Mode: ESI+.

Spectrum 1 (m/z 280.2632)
**faint (<8%)** 55.0545 [C4H7+]	56.0498 [C3H6N+]	57.0701 [C4H9+]	58.0290 [C2H4NO+]	60.0446 [C2H6NO+]	68.0495 [C4H6N+]	69.0699 [C5H9+]	71.0855 [C5H11+]	79.0542 [C6H7+]	80.0494 [C5H6N+]	82.0651 [C5H8N+]	83.0854 [C6H11+]	85.1011 [C6H13+]	86.0600 [C4H8NO+]	91.0541 [C7H7+]	93.0698 [C7H9+]	94.0651 [C6H8N+]	97.1011 [C7H13+]	98.0600 [C5H8NO+]	100.0756 [C5H10NO+]	105.0698 [C8H9+]	107.0854 [C8H11+]	109.1011 [C8H13+]	119.0854 [C9H11+]	121.1011	123.1167 [C9H15+]	133.1011	135.0804 [C9H11O+]	135.1167 [C10H15+]	147.1167 [C11H15+]	262.2526 [C18H32N+ (loss of H2O)]
**moderate (8-33%)** 67.0543 [C5H7+]	81.0698 [C6H9+]	95.0854 [C7H11+]	250.2528 [C17H32N+ (loss of CH2O)]
**intense (>33%)** 280.2632 [C18H34NO+ (precursor)]
Best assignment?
Ion formula C18H34NO+; adduct and structure open. RT = 5.8 min

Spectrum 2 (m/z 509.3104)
**moderate (8-33%)** 57.0702 [C4H9+]	105.0699 [C8H9+]	107.0855 [C8H11+]	109.0648 [C7H9O+]	109.1012 [C8H13+]	111.0439 [C6H7O2+]	113.0960 [C7H13O+]	121.1011	123.1166 [C9H15+]	125.0597 [C7H9O2+]	131.0855 [C10H11+]	133.1011	137.0598 [C8H9O2+]	145.1011 [C11H13+]	149.1325 [C11H17+]	161.1323 [C12H17+]	173.0959 [C12H13O+]	175.1480 [C13H19+]	261.2210 [C18H29O+]	289.2161 [C19H29O2+]
**intense (>33%)** 69.0700 [C5H9+]	81.0699 [C6H9+]	83.0855 [C6H11+]	93.0698 [C7H9+]	95.0491 [C6H7O+]	95.0855 [C7H11+]	119.0855 [C9H11+]	121.0647 [C8H9O+]	147.1167 [C11H15+]	159.1167 [C12H15+]	173.1323 [C13H17+]	179.1429 [C12H19O+]	243.2105 [C18H27+]	455.2788 [C28H39O5+ (loss of 3 H2O)]	473.2896 [C28H41O6+ (loss of 2 H2O)]	491.3014 [C28H43O7+ (loss of H2O)]
What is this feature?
Ion formula C28H45O8+; adduct and structure open. RT = 5.8 min

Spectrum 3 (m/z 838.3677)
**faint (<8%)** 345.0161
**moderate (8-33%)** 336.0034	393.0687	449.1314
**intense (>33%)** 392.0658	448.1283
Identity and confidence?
No annotation. RT = 5.8 min

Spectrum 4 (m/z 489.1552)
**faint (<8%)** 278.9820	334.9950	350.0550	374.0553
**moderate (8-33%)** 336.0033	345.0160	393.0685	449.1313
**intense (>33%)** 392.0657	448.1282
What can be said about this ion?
No confident match or formula. RT = 5.8 min

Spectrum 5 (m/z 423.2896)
**moderate (8-33%)** 69.0699 [C5H9+]	71.0855 [C5H11+]	81.0698 [C6H9+]	83.0854 [C6H11+]	93.0698 [C7H9+]	95.0854 [C7H11+]	107.0854 [C8H11+]	109.1011 [C8H13+]	119.0854 [C9H11+]	121.1010	123.1166 [C9H15+]	133.1010	135.1166 [C10H15+]	145.1010 [C11H13+]	147.1166 [C11H15+]	157.1009 [C12H13+]	159.1166 [C12H15+]	171.1165 [C13H15+]	173.1322 [C13H17+]	177.1635 [C13H21+]	183.1165 [C14H15+]	189.1635 [C14H21+]	197.1323 [C15H17+]	201.1273 [C14H17O+]	213.1271 [C15H17O+]	225.1272 [C16H17O+]	243.1377 [C16H19O2+]	261.1470	367.2257 [C24H31O3+ (loss of C4H8)]	377.2834 [C27H37O+ (loss of CH2O2)]	395.2940 [C27H39O2+ (loss of CO)]	406.2816
**intense (>33%)** 163.1479 [C12H19+]	215.1429 [C15H19O+]	405.2786 [C28H37O2+ (loss of H2O)]	423.2894 [C28H39O3+ (precursor)]
Identity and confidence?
Ion formula C28H39O3+; adduct and structure open. RT = 5.8 min

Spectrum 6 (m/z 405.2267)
**faint (<8%)** 201.1273 [C14H17O+]
**moderate (8-33%)** 81.0699 [C6H9+]	95.0855 [C7H11+]	107.0854 [C8H11+]	109.1011 [C8H13+]	119.0855 [C9H11+]	125.0960 [C8H13O+]	133.1011	145.1010 [C11H13+]	147.1167 [C11H15+]	157.1010 [C12H13+]	159.1167 [C12H15+]	173.0959 [C12H13O+]	175.1478 [C13H19+]	185.0959 [C13H13O+]	187.1480 [C14H19+]	203.1067 [C13H15O2+]	203.1429 [C14H19O+]	205.1586 [C14H21O+]	211.1115 [C15H15O+]	221.1534 [C14H21O2+]	223.1688 [C14H23O2+]	229.1223 [C15H17O2+]	235.1685 [C15H23O2+]	281.1895 [C20H25O+]	291.1741 [C21H23O+]	297.1844 [C20H25O2+]	299.2003 [C20H27O2+]	309.1845 [C21H25O2+ (loss of C2H8O4)]	363.2159 [C21H31O5+ (loss of C2H2O)]	387.2158 [C23H31O5+ (loss of H2O)]	405.2252 [C23H33O6+ (precursor)]
**intense (>33%)** 123.0439 [C7H7O2+]	201.0909 [C13H13O2+]	327.1950 [C21H27O3+ (loss of C2H6O3)]	345.2056 [C21H29O4+ (loss of C2H4O2)]
What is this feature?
Ion formula C23H33O6+; adduct and structure open. RT = 5.8 min

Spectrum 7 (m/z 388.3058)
**faint (<8%)** 56.0498 [C3H6N+]	60.0446 [C2H6NO+]	67.0543 [C5H7+]	69.0699 [C5H9+]	74.0600 [C3H8NO+]	93.0698 [C7H9+]	104.0705 [C4H10NO2+]	105.0698 [C8H9+]	107.0854 [C8H11+]	119.0854 [C9H11+]	121.1011	123.1168 [C9H15+]	133.1011	145.1011 [C11H13+]	147.1168 [C11H15+]	159.1169 [C12H15+]	173.1324 [C13H17+]	199.1481 [C15H19+]	329.2107	352.2841 [C21H38NO3+ (loss of 2 H2O)]	370.1977
**moderate (8-33%)** 58.0653 [C3H8N+]	81.0698 [C6H9+]	88.0756 [C4H10NO+]	90.0549 [C3H8NO2+]	95.0854 [C7H11+]	102.0549 [C4H8NO2+]	109.1011 [C8H13+]	324.2890 [C20H38NO2+ (loss of CH2O2 + H2O)]	342.2059	342.2993 [C20H40NO3+ (loss of CH2O2)]	358.2273	370.2945 [C21H40NO4+ (loss of H2O)]
**intense (>33%)** 86.0600 [C4H8NO+]	132.0654 [C5H10NO3+]	388.3062 [C21H42NO5+ (precursor)]
Annotation?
Ion formula C21H42NO5+; adduct and structure open. RT = 5.8 min

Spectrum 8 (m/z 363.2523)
**moderate (8-33%)** 69.0699 [C5H9+]	85.0647 [C5H9O+]	93.0698 [C7H9+]	99.0804 [C6H11O+]	107.0854 [C8H11+]	119.0854 [C9H11+]	121.1011	125.0596 [C7H9O2+]	133.1010	135.1167 [C10H15+]	145.1011 [C11H13+]	149.1324 [C11H17+]	159.1167 [C12H15+]	175.1117 [C12H15O+]	185.0960 [C13H13O+]	187.1480 [C14H19+]	189.1638 [C14H21+]	201.1637 [C15H21+]	203.1065 [C13H15O2+]	211.1116	225.1272	285.2206 [C20H29O+ (loss of C2H6O3)]	295.2053 [C21H27O+ (loss of CH8O3)]	331.2261 [C21H31O3+ (loss of CH4O)]	345.2049	345.2427 [C22H33O3+ (loss of H2O)]
**intense (>33%)** 81.0698 [C6H9+]	95.0491 [C6H7O+]	95.0854 [C7H11+]	109.1011 [C8H13+]	123.0439 [C7H7O2+]	155.0702 [C8H11O3+]	209.1898 [C14H25O+]	235.1322 [C14H19O3+]	313.2159 [C21H29O2+ (loss of CH6O2)]	363.2532 [C22H35O4+ (precursor)]
Annotation?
Ion formula C22H35O4+; adduct and structure open. Likely class: Prenol lipids. RT = 5.8 min

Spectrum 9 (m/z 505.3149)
**faint (<8%)** 69.0699 [C5H9+]	81.0698 [C6H9+]	85.0648 [C5H9O+]	97.0648 [C6H9O+]	107.0855 [C8H11+]	109.1011 [C8H13+]	111.0804 [C7H11O+]	119.0854 [C9H11+]	121.0647 [C8H9O+]	121.1011	123.0802 [C8H11O+]	123.1166 [C9H15+]	135.0803 [C9H11O+]	137.0597 [C8H9O2+]	173.0964 [C12H13O+]	187.1120 [C13H15O+]	276.1956	308.2217	309.1846	373.2368 [C23H33O4+]	401.2351	405.2418 [C27H33O3+]	409.2728 [C27H37O3+ (loss of C2H8O4)]	455.2772	470.2981	488.3095
**moderate (8-33%)** 95.0855 [C7H11+]	247.1691 [C16H23O2+]	341.2104 [C22H29O3+]	419.2571 [C28H35O3+ (loss of CH10O4)]	438.2711	505.3209 [C29H45O7+ (precursor)]
**intense (>33%)** 366.2032 [C20H30O6+•]	437.2679 [C28H37O4+ (loss of CH8O3)]	469.2949 [C29H41O5+ (loss of 2 H2O)]	487.3058 [C29H43O6+ (loss of H2O)]
Annotation?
Ion formula C29H45O7+; adduct and structure open. RT = 5.8 min

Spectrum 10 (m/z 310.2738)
**faint (<8%)** 57.0701 [C4H9+]	91.0542 [C7H7+]	147.1166 [C11H15+]	203.1795	293.2663	310.2734 [C19H36NO2+ (precursor)]
**moderate (8-33%)** 60.0446 [C2H6NO+]	67.0543 [C5H7+]	69.0699 [C5H9+]	79.0542 [C6H7+]	80.0494 [C5H6N+]	83.0854 [C6H11+]	93.0698 [C7H9+]	94.0651 [C6H8N+]	97.1011 [C7H13+]	105.0698 [C8H9+]	107.0854 [C8H11+]	109.1011 [C8H13+]	119.0854 [C9H11+]	121.1011	123.1167 [C9H15+]	131.0855 [C10H11+]	133.1011	135.1167 [C10H15+]	145.1011 [C11H13+]	159.1167 [C12H15+]	179.1792 [C13H23+]	212.9716	226.9509	230.9822	257.2261 [C19H29+ (loss of 2 H2O + NH3)]	274.2527 [C19H32N+ (loss of 2 H2O)]
**intense (>33%)** 81.0698 [C6H9+]	86.0599 [C4H8NO+]	95.0854 [C7H11+]	292.2632 [C19H34NO+ (loss of H2O)]
What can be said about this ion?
Ion formula C19H36NO2+; adduct and structure open. RT = 5.8 min

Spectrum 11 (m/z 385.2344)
**faint (<8%)** 81.0698 [C6H9+]	93.0699 [C7H9+]	95.0855 [C7H11+]	107.0855 [C8H11+]	109.1011 [C8H13+]	119.0855	121.1011	133.1012	135.1168 [C10H15+]	145.1011	147.1166	149.1324 [C11H17+]	159.1167	178.0555	367.2633
**moderate (8-33%)** 231.1718 [C14H24NaO+]
**intense (>33%)** 177.0521 [C8H10NaO3+]	385.2346 [C22H34NaO4+ (precursor)]
Which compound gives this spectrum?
Ion C22H34NaO4+, likely [M+Na]+ of C22H34O4; structure open. Likely class: Prenol lipids. RT = 5.8 min

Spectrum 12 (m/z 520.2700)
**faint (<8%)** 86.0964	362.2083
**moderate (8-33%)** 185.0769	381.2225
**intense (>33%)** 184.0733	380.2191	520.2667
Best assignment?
No confident match or formula. RT = 5.8 min

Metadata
Organism: Alternaria
Acquired on: Q Exactive
Extract: ethyl acetate
Method: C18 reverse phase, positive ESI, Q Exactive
Material: fungal culture extract
Time: 3 weeks
Title: Chemical and Genetic Fungal Diversity
Tags: LCMS, ALTERNARIA
Accession: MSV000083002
